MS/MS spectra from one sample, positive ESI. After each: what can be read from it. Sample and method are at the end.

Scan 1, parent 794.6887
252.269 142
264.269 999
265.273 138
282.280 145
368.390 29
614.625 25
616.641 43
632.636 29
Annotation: Ion C48H92NO7+, likely [M+H-H2O]+ of C48H93NO8; structure open. Class: Sphingolipids. (p = 0.99). Retention 24.6 min.
Annotated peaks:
252.269: C17H34N+
264.269: C18H34N+
282.280: C18H36NO+
616.641: C42H82NO+

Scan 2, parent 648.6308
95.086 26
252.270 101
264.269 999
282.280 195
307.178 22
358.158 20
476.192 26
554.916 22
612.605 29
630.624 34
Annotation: Level 3: Cer 18:1;O2/24:1 | C42H81NO3 | [M+H]+. Double-bond positions are not determined. Retention 24.6 min.
Annotated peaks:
252.270: C17H34N+
264.269: C18H34N+
282.280: C18H36NO+

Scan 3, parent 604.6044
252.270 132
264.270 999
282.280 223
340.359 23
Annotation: [M+H-H2O]+ of Cer 18:1;O2/22:0, C40H79NO3 (rule-based lipid annotation). Retention 24.7 min.
Annotated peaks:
252.270: C17H34N+
264.270: C18H34N+
282.280: C18H36NO+

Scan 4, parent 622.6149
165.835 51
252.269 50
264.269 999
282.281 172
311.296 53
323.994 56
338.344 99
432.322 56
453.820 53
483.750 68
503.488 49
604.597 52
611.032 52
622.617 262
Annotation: Cer 18:1;O2/22:0, C40H79NO3, [M+H]+; ceramide by its class-specific fragments. Double-bond positions are not determined. Retention 24.7 min.
Annotated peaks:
252.269: C17H34N+
264.269: C18H34N+
311.296: C20H39O2+
338.344: C22H44NO+
622.617: C40H80NO3+ (precursor)

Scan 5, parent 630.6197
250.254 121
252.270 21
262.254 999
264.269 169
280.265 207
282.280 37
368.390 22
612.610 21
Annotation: Composition C42H80NO2+; not identified further. Class: Fatty Acyls. (p = 1.00). Retention 24.8 min.
Annotated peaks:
250.254: C17H32N+
262.254: C18H32N+
264.269: C18H34N+
280.265: C18H34NO+

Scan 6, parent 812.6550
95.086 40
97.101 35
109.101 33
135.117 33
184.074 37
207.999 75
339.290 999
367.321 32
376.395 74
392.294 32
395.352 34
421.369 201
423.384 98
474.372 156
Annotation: Ion C47H91NO7P+, likely [M+H]+ of C47H90NO7P; structure open. Class: Glycerophospholipids. (p = 0.99). Retention 25.0 min.
Annotated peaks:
339.290: C21H39O3+
376.395: C26H50N+
421.369: C27H49O3+
423.384: C27H51O3+
474.372: C26H53NO4P+

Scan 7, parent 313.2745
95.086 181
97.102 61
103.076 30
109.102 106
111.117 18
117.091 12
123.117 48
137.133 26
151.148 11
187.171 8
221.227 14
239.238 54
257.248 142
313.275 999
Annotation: Composition C19H37O3+; not identified further. (p = 1.00). Retention 25.3 min.
Annotated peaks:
95.086: C7H11+
97.102: C7H13+
103.076: C5H11O2+
109.102: C8H13+
111.117: C8H15+
117.091: C6H13O2+
123.117: C9H15+
137.133: C10H17+
151.148: C11H19+
187.171: C11H23O2+
221.227: C16H29+ loss of C3H8O3
239.238: C16H31O+ loss of C3H6O2
257.248: C16H33O2+ loss of C3H4O
313.275: C19H37O3+ (precursor)

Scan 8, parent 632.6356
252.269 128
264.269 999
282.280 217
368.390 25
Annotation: Fragments are those of a ceramide. Mass fits Cer 18:1;O2/24:0, C42H83NO3, as [M+H-H2O]+. Retention 25.5 min.
Annotated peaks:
252.269: C17H34N+
264.269: C18H34N+
282.280: C18H36NO+

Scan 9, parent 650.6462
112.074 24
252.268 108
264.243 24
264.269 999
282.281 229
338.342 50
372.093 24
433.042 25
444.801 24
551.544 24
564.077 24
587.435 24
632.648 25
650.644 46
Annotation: Head-group and chain ions give ceramide: Cer 18:1;O2/24:0, C42H83NO3, [M+H]+. Double-bond positions are not determined. Retention 25.5 min.
Annotated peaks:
264.269: C18H34N+
282.281: C18H36NO+
338.342: C22H44NO+
650.644: C42H84NO3+ (precursor)

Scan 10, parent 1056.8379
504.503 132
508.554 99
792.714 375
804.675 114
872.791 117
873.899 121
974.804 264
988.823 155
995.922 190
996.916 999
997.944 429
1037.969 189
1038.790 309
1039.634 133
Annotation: Unknown. Retention 26.3 min.

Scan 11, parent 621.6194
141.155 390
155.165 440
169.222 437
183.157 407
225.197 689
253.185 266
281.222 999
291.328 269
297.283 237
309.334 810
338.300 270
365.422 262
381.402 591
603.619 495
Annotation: Not annotated. Retention 26.7 min.

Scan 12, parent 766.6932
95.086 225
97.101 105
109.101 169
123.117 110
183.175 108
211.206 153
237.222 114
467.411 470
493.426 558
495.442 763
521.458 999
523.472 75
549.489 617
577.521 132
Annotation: [M+NH4]+ of TG 44:1, C47H88O6 (rule-based lipid annotation). Retention 26.7 min.
Annotated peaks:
95.086: C7H11+
97.101: C7H13+
109.101: C8H13+
123.117: C9H15+
183.175: C12H23O+
211.206: C14H27O+
237.222: C16H29O+
467.411: C29H55O4+
493.426: C31H57O4+
495.442: C31H59O4+
521.458: C33H61O4+
523.472: C33H63O4+
549.489: C35H65O4+
577.521: C37H69O4+

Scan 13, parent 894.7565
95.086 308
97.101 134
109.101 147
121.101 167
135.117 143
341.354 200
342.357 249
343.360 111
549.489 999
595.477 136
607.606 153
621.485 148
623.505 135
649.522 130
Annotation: Level 3: TG 54:7 | C57H96O6 | [M+NH4]+. Retention 27.0 min.
Annotated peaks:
95.086: C7H11+
97.101: C7H13+
109.101: C8H13+
121.101: C9H13+
135.117: C10H15+
549.489: C35H65O4+
623.505: C41H67O4+
649.522: C43H69O4+

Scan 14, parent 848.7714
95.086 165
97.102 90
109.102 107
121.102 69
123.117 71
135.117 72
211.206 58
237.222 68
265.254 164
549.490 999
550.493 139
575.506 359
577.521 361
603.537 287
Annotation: [M+NH4]+ of TG 50:2, C53H98O6 (rule-based lipid annotation). Retention 27.7 min.
Annotated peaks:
95.086: C7H11+
97.102: C7H13+
109.102: C8H13+
121.102: C9H13+
123.117: C9H15+
135.117: C10H15+
211.206: C14H27O+
237.222: C16H29O+
265.254: C18H33O+
549.490: C35H65O4+
575.506: C37H67O4+
577.521: C37H69O4+
603.537: C39H71O4+

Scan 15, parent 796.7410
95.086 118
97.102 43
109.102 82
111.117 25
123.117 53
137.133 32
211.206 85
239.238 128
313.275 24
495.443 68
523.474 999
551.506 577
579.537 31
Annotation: [M+NH4]+ of TG 46:0, C49H94O6 (rule-based lipid annotation). Retention 27.8 min.
Annotated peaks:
95.086: C7H11+
97.102: C7H13+
109.102: C8H13+
123.117: C9H15+
211.206: C14H27O+
239.238: C16H31O+
495.443: C31H59O4+
523.474: C33H63O4+
551.506: C35H67O4+

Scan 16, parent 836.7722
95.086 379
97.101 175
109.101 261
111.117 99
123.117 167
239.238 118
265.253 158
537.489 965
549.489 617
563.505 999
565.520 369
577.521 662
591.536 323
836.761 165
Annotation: [M+NH4]+ of TG 49:1, C52H98O6 (rule-based lipid annotation). Retention 28.0 min.
Annotated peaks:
95.086: C7H11+
97.101: C7H13+
109.101: C8H13+
111.117: C8H15+
123.117: C9H15+
239.238: C16H31O+
265.253: C18H33O+
537.489: C34H65O4+
549.489: C35H65O4+
563.505: C36H67O4+
565.520: C36H69O4+
577.521: C37H69O4+
591.536: C38H71O4+

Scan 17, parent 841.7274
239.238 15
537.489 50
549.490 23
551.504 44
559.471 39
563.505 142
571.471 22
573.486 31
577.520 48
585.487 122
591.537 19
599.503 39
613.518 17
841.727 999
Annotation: Ion C52H98NaO6+, likely [M+Na]+ of C52H98O6; structure open. Class: Glycerolipids. (p = 0.94). Retention 28.1 min.
Annotated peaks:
239.238: C16H31O+
537.489: C34H65O4+
549.490: C35H65O4+
559.471: C34H64NaO4+
563.505: C36H67O4+
571.471: C35H64NaO4+
573.486: C35H66NaO4+
585.487: C36H66NaO4+
591.537: C38H71O4+
599.503: C37H68NaO4+
613.518: C38H70NaO4+
841.727: C52H98NaO6+ (precursor)

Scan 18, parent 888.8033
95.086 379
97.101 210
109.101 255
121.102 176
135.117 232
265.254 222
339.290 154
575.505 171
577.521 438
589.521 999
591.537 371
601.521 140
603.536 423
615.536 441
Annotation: triacylglycerol; TG 53:3; C56H102O6; [M+NH4]+. Retention 28.2 min.
Annotated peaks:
95.086: C7H11+
97.101: C7H13+
109.101: C8H13+
121.102: C9H13+
135.117: C10H15+
265.254: C18H33O+
339.290: C21H39O3+
575.505: C37H67O4+
577.521: C37H69O4+
589.521: C38H69O4+
591.537: C38H71O4+
601.521: C39H69O4+
603.536: C39H71O4+
615.536: C40H71O4+

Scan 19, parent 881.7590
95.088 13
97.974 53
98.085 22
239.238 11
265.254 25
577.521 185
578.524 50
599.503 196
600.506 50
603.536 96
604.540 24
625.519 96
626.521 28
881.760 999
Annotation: Ion C55H102NaO6+, likely [M+Na]+ of C55H102O6; structure open. Class: Glycerolipids. (p = 0.94). Retention 28.2 min.
Annotated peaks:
239.238: C16H31O+
265.254: C18H33O+
577.521: C37H69O4+
603.536: C39H71O4+
625.519: C39H70NaO4+
881.760: C55H102NaO6+ (precursor)

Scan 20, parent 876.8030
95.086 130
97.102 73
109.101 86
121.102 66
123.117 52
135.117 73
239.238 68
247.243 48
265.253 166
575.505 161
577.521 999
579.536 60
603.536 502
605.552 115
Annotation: triacylglycerol; TG 52:2; C55H102O6; [M+NH4]+. Retention 28.3 min.
Annotated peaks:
95.086: C7H11+
97.102: C7H13+
109.101: C8H13+
121.102: C9H13+
123.117: C9H15+
135.117: C10H15+
239.238: C16H31O+
247.243: C18H31+
265.253: C18H33O+
575.505: C37H67O4+
577.521: C37H69O4+
579.536: C37H71O4+
603.536: C39H71O4+
605.552: C39H73O4+

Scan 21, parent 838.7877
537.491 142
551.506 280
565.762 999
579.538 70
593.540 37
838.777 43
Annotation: Level 3: TG 49:0 | C52H100O6 | [M+NH4]+. Sum composition; the individual chains are not resolved. Retention 28.5 min.
Annotated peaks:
537.491: C34H65O4+
551.506: C35H67O4+
579.538: C37H71O4+

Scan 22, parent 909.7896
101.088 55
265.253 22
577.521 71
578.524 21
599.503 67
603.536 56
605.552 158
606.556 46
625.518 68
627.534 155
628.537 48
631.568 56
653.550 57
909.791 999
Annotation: Ion C57H106NaO6+, likely [M+Na]+ of C57H106O6; structure open. Class: Glycerolipids. (p = 0.95). Retention 28.6 min.
Annotated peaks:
265.253: C18H33O+
577.521: C37H69O4+
603.536: C39H71O4+
605.552: C39H73O4+
625.518: C39H70NaO4+
653.550: C41H74NaO4+
909.791: C57H106NaO6+ (precursor)

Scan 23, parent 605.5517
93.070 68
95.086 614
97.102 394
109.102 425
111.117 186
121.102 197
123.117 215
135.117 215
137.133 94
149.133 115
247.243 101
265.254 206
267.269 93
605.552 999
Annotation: Composition C39H73O4+; not identified further. Class: Glycerolipids. (p = 0.96). Retention 28.7 min.
Annotated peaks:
93.070: C7H9+
95.086: C7H11+
97.102: C7H13+
109.102: C8H13+
111.117: C8H15+
121.102: C9H13+
123.117: C9H15+
135.117: C10H15+
137.133: C10H17+
149.133: C11H17+
247.243: C18H31+
265.254: C18H33O+
267.269: C18H35O+
605.552: C39H73O4+ (precursor)

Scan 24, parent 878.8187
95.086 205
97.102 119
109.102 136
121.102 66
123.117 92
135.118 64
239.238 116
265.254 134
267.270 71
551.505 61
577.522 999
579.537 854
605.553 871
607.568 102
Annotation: triacylglycerol; TG 52:1; C55H104O6; [M+NH4]+. Retention 28.8 min.
Annotated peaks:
95.086: C7H11+
97.102: C7H13+
109.102: C8H13+
121.102: C9H13+
123.117: C9H15+
135.118: C10H15+
239.238: C16H31O+
265.254: C18H33O+
267.270: C18H35O+
551.505: C35H67O4+
577.522: C37H69O4+
579.537: C37H71O4+
605.553: C39H73O4+
607.568: C39H75O4+

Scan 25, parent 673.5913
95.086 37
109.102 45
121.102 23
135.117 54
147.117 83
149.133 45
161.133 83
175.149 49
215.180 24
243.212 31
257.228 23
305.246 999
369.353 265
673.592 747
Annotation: Ion C45H78NaO2+, likely [M+Na]+ of C45H78O2; structure open. Class: Steroids and steroid derivatives. (p = 0.97). Retention 29.1 min.
Annotated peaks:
109.102: C8H13+
135.117: C10H15+
147.117: C11H15+
149.133: C11H17+
161.133: C12H17+
175.149: C13H19+
305.246: C18H34NaO2+
369.353: C27H45+
673.592: C45H78NaO2+ (precursor)

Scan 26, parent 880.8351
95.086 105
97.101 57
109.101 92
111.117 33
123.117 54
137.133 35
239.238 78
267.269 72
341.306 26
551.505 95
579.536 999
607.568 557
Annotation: Lipid: TG 52:0 (C55H106O6, [M+NH4]+). Retention 29.2 min.
Annotated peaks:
95.086: C7H11+
97.101: C7H13+
109.101: C8H13+
123.117: C9H15+
239.238: C16H31O+
267.269: C18H35O+
551.505: C35H67O4+
579.536: C37H71O4+
607.568: C39H75O4+

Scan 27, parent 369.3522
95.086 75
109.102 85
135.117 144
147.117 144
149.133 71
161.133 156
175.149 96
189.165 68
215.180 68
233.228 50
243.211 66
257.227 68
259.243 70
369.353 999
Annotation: Composition C27H45+; not identified further. Class: Steroids and steroid derivatives. (p = 1.00). Retention 29.2 min.
Annotated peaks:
95.086: C7H11+
109.102: C8H13+
135.117: C10H15+
147.117: C11H15+
149.133: C11H17+
161.133: C12H17+
175.149: C13H19+
189.165: C14H21+
215.180: C16H23+
233.228: C17H29+
243.211: C18H27+
257.227: C19H29+
259.243: C19H31+
369.353: C27H45+ (precursor)

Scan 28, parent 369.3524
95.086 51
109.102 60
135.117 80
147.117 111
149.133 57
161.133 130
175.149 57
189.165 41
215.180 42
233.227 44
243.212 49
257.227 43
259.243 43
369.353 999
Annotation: Composition C27H45+; not identified further. Class: Steroids and steroid derivatives. (p = 1.00). Retention 30.9 min.
Annotated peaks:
95.086: C7H11+
109.102: C8H13+
135.117: C10H15+
147.117: C11H15+
149.133: C11H17+
161.133: C12H17+
175.149: C13H19+
189.165: C14H21+
215.180: C16H23+
233.227: C17H29+
243.212: C18H27+
257.227: C19H29+
259.243: C19H31+
369.353: C27H45+ (precursor)

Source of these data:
Source: Homo sapiens
Instrument: LTQ Orbitrap Velos
Strain: HEK293T
Time: 48 h
Treatment: viral protein N plasmid
Material: cells
Data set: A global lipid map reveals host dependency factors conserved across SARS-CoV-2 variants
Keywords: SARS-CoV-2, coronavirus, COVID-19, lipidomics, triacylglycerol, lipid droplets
